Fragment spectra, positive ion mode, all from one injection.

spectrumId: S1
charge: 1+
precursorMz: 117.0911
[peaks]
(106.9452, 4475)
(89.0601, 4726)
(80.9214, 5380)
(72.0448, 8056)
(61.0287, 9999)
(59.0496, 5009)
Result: The ion is C6H13O2+. Estimated probability 1.00. RT = 162 s CE 35.
Peaks:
- 89.0601 C4H9O2+ (loss of C2H4)
- 61.0287 C2H5O2+ (loss of C4H8)
- 59.0496 C3H7O+ (loss of C3H6O)

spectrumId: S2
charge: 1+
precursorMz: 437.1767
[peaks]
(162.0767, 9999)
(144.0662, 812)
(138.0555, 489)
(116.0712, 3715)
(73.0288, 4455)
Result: Ion C17H29N2O11+; neutral C17H28N2O11, RDBE 5; structure open. RT = 265 s CE 35.
Peaks:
- 162.0767 C6H12NO4+
- 144.0662 C6H10NO3+
- 138.0555 C7H8NO2+
- 116.0712 C5H10NO2+
- 73.0288 C3H5O2+

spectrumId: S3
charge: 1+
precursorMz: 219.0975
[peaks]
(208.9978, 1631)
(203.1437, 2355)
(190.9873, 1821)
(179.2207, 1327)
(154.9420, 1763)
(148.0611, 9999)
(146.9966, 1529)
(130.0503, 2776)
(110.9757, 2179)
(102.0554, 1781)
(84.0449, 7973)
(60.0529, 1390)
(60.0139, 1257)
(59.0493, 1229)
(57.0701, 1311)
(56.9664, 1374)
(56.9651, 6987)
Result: Ion C8H15N2O5+, likely [M+H]+ of C8H14N2O5; structure open. Likely class: Carboxylic acids and derivatives. Estimated probability 0.99. RT = 53 s CE 35.
Peaks:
- 148.0611 C5H10NO4+ (loss of C3H5NO)
- 130.0503 C5H8NO3+ (loss of C3H7NO2)
- 102.0554 C4H8NO2+
- 84.0449 C4H6NO+
- 59.0493 C3H7O+
- 57.0701 C4H9+
Structure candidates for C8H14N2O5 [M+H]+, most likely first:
- 0.47 Alanine glutamate, CC(N)C(=O)NC(CCC(=O)O)C(=O)O
- 0.53 not listed

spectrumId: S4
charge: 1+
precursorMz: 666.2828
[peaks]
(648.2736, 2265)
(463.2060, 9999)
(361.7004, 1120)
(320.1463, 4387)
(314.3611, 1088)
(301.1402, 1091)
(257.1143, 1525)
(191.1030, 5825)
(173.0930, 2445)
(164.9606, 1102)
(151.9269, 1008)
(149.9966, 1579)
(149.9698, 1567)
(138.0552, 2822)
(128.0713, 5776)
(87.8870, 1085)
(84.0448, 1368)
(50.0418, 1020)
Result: Ion C26H44N5O15+, likely [M+H]+ of C26H43N5O15; structure open. Estimated probability 0.97. RT = 243 s CE 35.
Peaks:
- 648.2736 C26H42N5O14+ (loss of H2O)
- 463.2060 C18H31N4O10+
- 320.1463 C12H22N3O7+
- 301.1402 C13H21N2O6+
- 257.1143 C11H17N2O5+
- 191.1030 C7H15N2O4+
- 173.0930 C7H13N2O3+
- 138.0552 C7H8NO2+
- 128.0713 C6H10NO2+
- 84.0448 C4H6NO+
Structure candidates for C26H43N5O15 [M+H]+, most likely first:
- 0.43 CC(=O)NC1C(O)OC(CO)C(O)C1OC(C)C(=O)NC(C)C(=O)NC(CCC(=O)NC(CCCC(N)C(=O)O)C(=O)O)C(=O)O
- 0.14 CC(=O)NC(C=O)C(OC(C)C(=O)NC(C)C(=O)NC(CCC(=O)NC(CCCC(N)C(=O)O)C(=O)O)C(=O)O)C(O)C(O)CO
- 0.04 CC(=O)NC1C(O)OC(CO)C(OC(C)C(=O)NC(C)C(=O)NC(CCC(=O)NC(CCCC(N)C(=O)O)C(=O)O)C(=O)O)C1O
- 0.39 not listed

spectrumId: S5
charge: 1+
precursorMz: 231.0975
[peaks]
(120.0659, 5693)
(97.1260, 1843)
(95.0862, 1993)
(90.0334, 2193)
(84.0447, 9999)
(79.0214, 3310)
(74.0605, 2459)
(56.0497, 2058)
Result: The ion is C9H15N2O5+. Likely class: Carboxylic acids and derivatives. Estimated probability 1.00. RT = 79 s CE 35.
Peaks:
- 120.0659 C4H10NO3+
- 95.0862 C7H11+
- 90.0334 C6H4N+
- 84.0447 C4H6NO+
- 74.0605 C3H8NO+
- 56.0497 C3H6N+
Structure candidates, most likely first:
- 0.32 CC(O)C(NC(=O)C1CCC(=O)N1)C(=O)O as [M+H]+
- 0.04 Glu-Thr, CC(O)C(NC(=O)C(N)CCC(=O)O)C(=O)O as [M+H-H2O]+
- 0.64 not listed

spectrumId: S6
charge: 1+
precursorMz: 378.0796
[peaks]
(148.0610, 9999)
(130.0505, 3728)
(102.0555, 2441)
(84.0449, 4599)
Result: The ion is best explained as C21H16NO4S+. RT = 46 s CE 35.
Peaks:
- 130.0505 C5H8NO3+
- 84.0449 C4H6NO+

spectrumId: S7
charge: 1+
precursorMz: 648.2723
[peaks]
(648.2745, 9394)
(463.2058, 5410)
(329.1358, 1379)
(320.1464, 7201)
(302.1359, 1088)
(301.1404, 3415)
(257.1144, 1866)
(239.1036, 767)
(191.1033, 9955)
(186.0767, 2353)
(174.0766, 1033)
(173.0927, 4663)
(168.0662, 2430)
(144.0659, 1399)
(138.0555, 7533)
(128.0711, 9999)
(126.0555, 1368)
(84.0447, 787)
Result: Ion C26H42N5O14+, likely [M+H]+ of C26H41N5O14; structure open. Estimated probability 0.80. RT = 285 s CE 35.
Peaks:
- 648.2745 C26H42N5O14+ precursor
- 329.1358 C14H21N2O7+
- 320.1464 C12H22N3O7+
- 302.1359 C12H20N3O6+
- 301.1404 C13H21N2O6+
- 257.1144 C11H17N2O5+
- 239.1036 C11H15N2O4+
- 191.1033 C7H15N2O4+
- 186.0767 C8H12NO4+
- 174.0766 C7H12NO4+
- 173.0927 C7H13N2O3+
- 168.0662 C8H10NO3+
- 144.0659 C6H10NO3+
- 138.0555 C7H8NO2+
- 128.0711 C6H10NO2+
- 126.0555 C6H8NO2+
- 84.0447 C4H6NO+
Structure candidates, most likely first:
- 0.21 CC(=O)NC1C2OCC(O2)C(O)C1OC(C)C(=O)NC(C)C(=O)NC(CCC(=O)NC(CCCC(N)C(=O)O)C(=O)O)C(=O)O as [M+H]+
- 0.13 CC(=O)NC1C(O)OC(CO)C(O)C1OC(C)C(=O)NC(C)C(=O)NC(CCC(=O)NC(CCCC(N)C(=O)O)C(=O)O)C(=O)O as [M+H-H2O]+
- 0.66 not listed

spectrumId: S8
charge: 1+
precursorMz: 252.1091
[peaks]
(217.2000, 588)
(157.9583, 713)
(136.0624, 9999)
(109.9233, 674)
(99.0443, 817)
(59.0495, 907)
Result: Ion C10H14N5O3+, likely [M+H]+ of C10H13N5O3; structure open. Estimated probability 0.70. RT = 233 s CE 35.
Peaks:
- 136.0624 C5H6N5+
- 99.0443 C5H7O2+
- 59.0495 C3H7O+
Structure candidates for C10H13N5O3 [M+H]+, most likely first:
- 0.30 Deoxyadenosine, Nc1ncnc2c1ncn2C1CC(O)C(CO)O1
- 0.06 cordycepin, Nc1ncnc2c1ncn2C1OC(CO)CC1O
- 0.04 5'-deoxyadenosine, CC1OC(n2cnc3c(N)ncnc32)C(O)C1O
- 0.60 not listed

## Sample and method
Organism: Vibrio cholerae
MS platform: Thermo Fusion Orbitrap
Method: rp pos
Material: bacterial cells
Strain: N16961 background
Sample: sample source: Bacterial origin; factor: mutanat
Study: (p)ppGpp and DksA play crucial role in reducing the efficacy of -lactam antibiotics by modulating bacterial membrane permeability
